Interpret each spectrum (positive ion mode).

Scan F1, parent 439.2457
81.070:8[C6H9+] 83.086:6[C6H11+] 85.101:5[C6H13+] 95.086:17[C7H11+] 97.101:5[C7H13+] 98.984:12[H4O4P+] 109.101:11[C8H13+] 123.117:6[C9H15+] 155.010:43[C3H8O5P+] 211.206:5[C14H27O+] 285.242:100[C17H33O3+] 421.234:9 439.247:6[C20H40O8P+ (precursor)]
Annotation: Composition C20H40O8P+; not identified further. Retention time: 9.9 min.

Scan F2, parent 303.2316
81.070:13[C6H9+] 89.023:19 93.070:16[C7H9+] 95.086:25[C7H11+] 107.086:13[C8H11+] 121.101:37[C9H13+] 123.117:30[C9H15+] 135.117:16[C10H15+] 165.091:17[C10H13O2+] 175.148:76[C13H19+] 191.143:27[C13H19O+] 193.159:17[C13H21O+] 285.221:100[C20H29O+] 303.231:93[C20H31O2+ (precursor)]
Annotation: Composition C20H31O2+; not identified further. Retention time: 10.8 min.

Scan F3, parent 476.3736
81.070:16[C6H9+] 83.086:93[C6H11+] 95.085:7[C7H11+] 97.101:8[C7H13+] 153.091:100[C9H13O2+] 161.132:8[C12H17+] 171.117:20[C13H15+] 285.185:8 327.268:20[C23H35O+] 395.330:8[C28H43O+] 413.342:82[C28H45O2+] 423.326:14[C29H43O2+] 441.337:77[C29H45O3+] 459.347:51[C29H47O4+]
Annotation: Composition C29H50NO4+; not identified further. Retention time: 11.4 min.

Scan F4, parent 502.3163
93.070:7[C7H9+] 112.112:100[C7H14N+] 138.091:18[C8H12NO+] 154.123:51[C9H16NO+] 164.144:13[C11H18N+] 180.102:29[C10H14NO2+] 198.112:35[C10H16NO3+] 380.295:7[C26H38NO+] 398.304:16 416.316:22[C26H42NO3+] 440.316:15[C28H42NO3+] 458.325:10[C28H44NO4+] 484.307:5[C29H42NO5+] 502.316:23[C29H44NO6+ (precursor)]
Annotation: Composition C29H44NO6+; not identified further. Retention time: 11.0 min.

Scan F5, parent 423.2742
83.086:17[C6H11+] 95.085:11[C7H11+] 107.086:11[C8H11+] 111.044:12[C6H7O2+] 113.060:15[C6H9O2+] 121.101:6[C9H13+] 125.096:47[C8H13O+] 131.070:10[C6H11O3+] 139.112:10[C9H15O+] 153.091:48[C9H13O2+] 165.128:9[C11H17O+] 167.107:31[C10H15O2+] 237.185:100[C15H25O2+] 293.211:59[C18H29O3+]
Annotation: Composition C24H39O6+; not identified further. Retention time: 10.4 min.

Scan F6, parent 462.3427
86.097:4 104.107:99[C5H14NO+] 132.102:18[C6H14NO2+] 462.342:100[C24H48NO7+ (precursor)]
Annotation: Composition C24H48NO7+; not identified further. Retention time: 9.9 min.

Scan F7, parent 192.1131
109.076:12[C6H9N2+] 110.072:6[C5H8N3+] 123.092:6[C7H11N2+] 124.087:5[C6H10N3+] 133.065:9[C9H9O+] 133.076:11[C8H9N2+] 149.082:6 150.102:31[C8H12N3+] 151.086:11[C8H11N2O+] 151.098:11 164.118:6[C9H14N3+] 174.102:9[C10H12N3+] 175.086:13[C10H11N2O+] 192.113:100[C10H14N3O+ (precursor)]
Annotation: Best ion formula, uncertain: C10H14N3O+. Retention time: 13.1 min.

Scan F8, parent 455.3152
81.070:19[C6H9+] 83.086:12[C6H11+] 93.070:20[C7H9+] 95.086:23[C7H11+] 97.101:28[C7H13+] 107.086:26[C8H11+] 109.101:11[C8H13+] 119.085:22[C9H11+] 121.101:24[C9H13+] 133.101:12[C10H13+] 135.117:10[C10H15+] 275.164:21[C17H23O3+] 437.305:35[C29H41O3+] 455.318:100[C29H43O4+ (precursor)]
Annotation: Best ion formula, uncertain: C29H43O4+. Retention time: 10.0 min.

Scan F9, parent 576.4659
77.006:5[C2H5OS+] 83.086:5[C6H11+] 85.101:11[C6H13+] 97.101:9[C7H13+] 105.000:100[C3H5O2S+] 111.117:6[C8H15+] 123.011:6[C3H7O3S+] 273.187:5 291.198:5 345.209:16 531.408:12[C30H59O5S+]
Annotation: C32H66NO5S+; most likely C32H62O5S as [M+NH4]+. No structure assigned. Likely class: Carboxylic acids and derivatives. Retention time: 11.3 min.

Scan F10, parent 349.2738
81.070:3[C6H9+] 95.086:3[C7H11+] 107.085:2[C8H11+] 109.065:3[C7H9O+] 119.085:2[C9H11+] 121.101:2[C9H13+] 123.080:27[C8H11O+] 137.096:3[C9H13O+] 147.117:2[C11H15+] 151.112:9[C10H15O+] 179.143:15[C12H19O+] 293.211:21[C18H29O3+] 331.263:6[C22H35O2+] 349.274:100[C22H37O3+ (precursor)]
Annotation: C22H37O3+; most likely C22H36O3 as [M+H]+. No structure assigned. Retention time: 11.2 min.
Structure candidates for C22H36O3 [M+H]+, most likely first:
CCCC=Cc1oc(CCCCCCCCCCC(=O)O)c(C)c1C (0.30)
not listed (0.70)

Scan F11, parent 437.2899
97.101:27[C7H13+] 107.085:8[C8H11+] 111.044:20[C6H7O2+] 113.060:19[C6H9O2+] 125.096:73[C8H13O+] 131.070:12[C6H11O3+] 153.091:51[C9H13O2+] 153.127:9[C10H17O+] 165.128:12[C11H17O+] 181.122:51[C11H17O2+] 181.158:14[C12H21O+] 251.201:100[C16H27O2+] 289.216:15[C19H29O2+] 307.226:50[C19H31O3+]
Annotation: Composition C25H41O6+; not identified further. Retention time: 10.6 min.

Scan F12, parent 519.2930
124.097:1 169.988:1 173.208:1 199.947:1 291.120:2[C14H20NaO5+] 303.155:7 375.177:1 393.189:9[C19H30NaO7+] 393.241:2 411.252:6[C26H35O4+] 429.263:13[C26H37O5+] 483.269:1 501.281:11[C27H42NaO7+] 519.292:100[C27H44NaO8+ (precursor)]
Annotation: C27H44NaO8+; most likely C27H44O8 as [M+Na]+. No structure assigned. Retention time: 10.3 min.

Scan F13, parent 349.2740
81.070:3[C6H9+] 93.070:3[C7H9+] 95.086:4[C7H11+] 107.086:3[C8H11+] 109.065:3[C7H9O+] 119.086:3[C9H11+] 121.101:3[C9H13+] 123.080:23[C8H11O+] 133.101:3[C10H13+] 151.112:9[C10H15O+] 179.143:37[C12H19O+] 293.211:16[C18H29O3+] 331.263:5[C22H35O2+] 349.274:100[C22H37O3+ (precursor)]
Annotation: C22H37O3+; most likely C22H36O3 as [M+H]+. No structure assigned. Retention time: 10.7 min.
Structure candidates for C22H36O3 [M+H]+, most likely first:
12,15-Epoxy-13,14-dimethyleicosa-10,12,14-trienoic acid, CCCCCc1oc(C=CCCCCCCCCC(=O)O)c(C)c1C (0.38)
not listed (0.62)

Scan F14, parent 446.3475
79.054:15[C6H7+] 81.070:20[C6H9+] 85.029:100[C4H5O2+] 91.054:13[C7H7+] 93.070:19[C7H9+] 95.086:16[C7H11+] 105.070:9[C8H9+] 107.086:11[C8H11+] 109.101:6[C8H13+] 119.086:11[C9H11+] 121.101:10[C9H13+] 133.101:10[C10H13+] 144.102:12[C7H14NO2+] 236.149:7[C10H22NO5+]
Annotation: CAR 17:0;O2, C24H47NO6, [M+H]+; acylcarnitine by its class-specific fragments. Retention time: 10.0 min.

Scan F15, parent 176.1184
94.065:1[C6H8N+] 108.081:1[C7H10N+] 118.086:4 134.071:2[C7H8N3+] 135.066:2 135.091:5[C8H11N2+] 136.100:4[C8H12N2+•] 148.086:2[C8H10N3+] 149.107:1[C9H13N2+] 152.939:1 159.066:5 159.092:3[C10H11N2+] 161.094:2[C9H11N3+•] 176.118:100[C10H14N3+ (precursor)]
Annotation: Composition C10H14N3+; not identified further. Retention time: 13.1 min.

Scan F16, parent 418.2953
81.070:18[C6H9+] 95.049:23[C6H7O+] 95.085:11[C7H11+] 107.086:14[C8H11+] 119.086:14[C9H11+] 121.101:14[C9H13+] 147.081:12[C10H11O+] 151.112:22[C10H15O+] 163.112:15[C11H15O+] 175.148:12[C13H19+] 262.180:35[C16H24NO2+] 382.275:17[C25H36NO2+] 400.284:100[C25H38NO3+] 418.296:96[C25H40NO4+ (precursor)]
Annotation: Composition C25H40NO4+; not identified further. Retention time: 10.8 min.

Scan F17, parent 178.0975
88.021:6 95.060:4[C5H7N2+] 96.056:6[C4H6N3+] 109.076:5[C6H9N2+] 119.049:7[C8H7O+] 135.091:5[C8H11N2+] 136.087:16[C7H10N3+] 137.071:8[C7H9N2O+] 137.082:9 138.079:3[C7H10N2O+•] 150.103:11[C8H12N3+] 160.087:5[C9H10N3+] 161.071:6[C9H9N2O+] 178.097:100[C9H12N3O+ (precursor)]
Annotation: Composition C9H12N3O+; not identified further. Retention time: 13.0 min.

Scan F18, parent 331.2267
79.054:70[C6H7+] 81.070:36[C6H9+] 91.054:100[C7H7+] 93.070:60[C7H9+] 95.086:31[C7H11+] 103.039:29 105.070:66[C8H9+] 107.086:35[C8H11+] 117.070:36[C9H9+] 119.085:61[C9H11+] 131.085:34[C10H11+] 133.101:25[C10H13+] 155.071:36 331.228:38[C21H31O3+ (precursor)]
Annotation: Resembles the [M+H]+ spectrum of *OCC1CO1 with * = one 20:4 acyl chain (m/z 361.2737); the precursor differs by -C2H6. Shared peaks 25, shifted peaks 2. So [M+H]+ of C21H30O3. The link is tentative. Retention time: 11.4 min.

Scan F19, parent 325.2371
81.070:10[C6H9+] 95.086:11[C7H11+] 99.080:14[C6H11O+] 109.065:13[C7H9O+] 119.086:6[C9H11+] 165.127:56[C11H17O+] 181.159:15[C12H21O+] 209.117:35 237.112:36 251.164:7[C15H23O3+] 261.221:22[C18H29O+] 269.138:8 289.216:55[C19H29O2+] 307.226:100[C19H31O3+]
Annotation: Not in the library, but it fragments like FA 18:2;O offset by +27.9949 = +CO. (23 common, 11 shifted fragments) So [M+H]+ of C19H32O4. Treat the relationship as a lead only. Retention time: 10.1 min.

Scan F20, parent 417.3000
83.086:14[C6H11+] 85.101:14[C6H13+] 149.023:100[C8H5O3+]
Annotation: C26H41O4+; most likely C26H40O4 as [M+H]+. No structure assigned. Retention time: 11.2 min.
Structure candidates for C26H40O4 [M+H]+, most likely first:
CCCCCC=CCCOC(=O)c1ccccc1C(=O)OCCCCCCCCC (in silico) (0.13)
not listed (0.87)

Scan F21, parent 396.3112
81.070:5[C6H9+] 85.029:100[C4H5O2+] 93.070:5[C7H9+] 95.016:6 95.086:7[C7H11+] 159.116:4[C12H15+] 355.188:16 396.311:81[C23H42NO4+ (precursor)]
Annotation: Composition C23H42NO4+; not identified further. Retention time: 9.8 min.

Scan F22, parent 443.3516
81.070:44[C6H9+] 83.086:100[C6H11+] 95.086:29[C7H11+] 99.044:21[C5H7O2+] 107.086:26[C8H11+] 109.101:21[C8H13+] 119.086:20[C9H11+] 121.101:22[C9H13+] 133.101:20[C10H13+] 145.101:25[C11H13+] 147.117:19[C11H15+] 159.117:18[C12H15+] 173.132:21[C13H17+] 425.342:33[C29H45O2+]
Annotation: Composition C29H47O3+; not identified further. Retention time: 11.0 min.
Structure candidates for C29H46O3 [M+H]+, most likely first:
7-dehydroporiferasterol peroxide, CCC(C=CC(C)C1CCC2C1(C)CCC1C23C=CC2(CC(O)CCC12C)OO3)C(C)C (0.10)
not listed (0.90)

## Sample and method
Source given for the study: environmental samples
Instrument: Q Exactive
Material: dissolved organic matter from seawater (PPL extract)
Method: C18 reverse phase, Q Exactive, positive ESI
Extract: solid phase extraction (PPL), methanol
Project: Lab ETNP 2017 and 2018
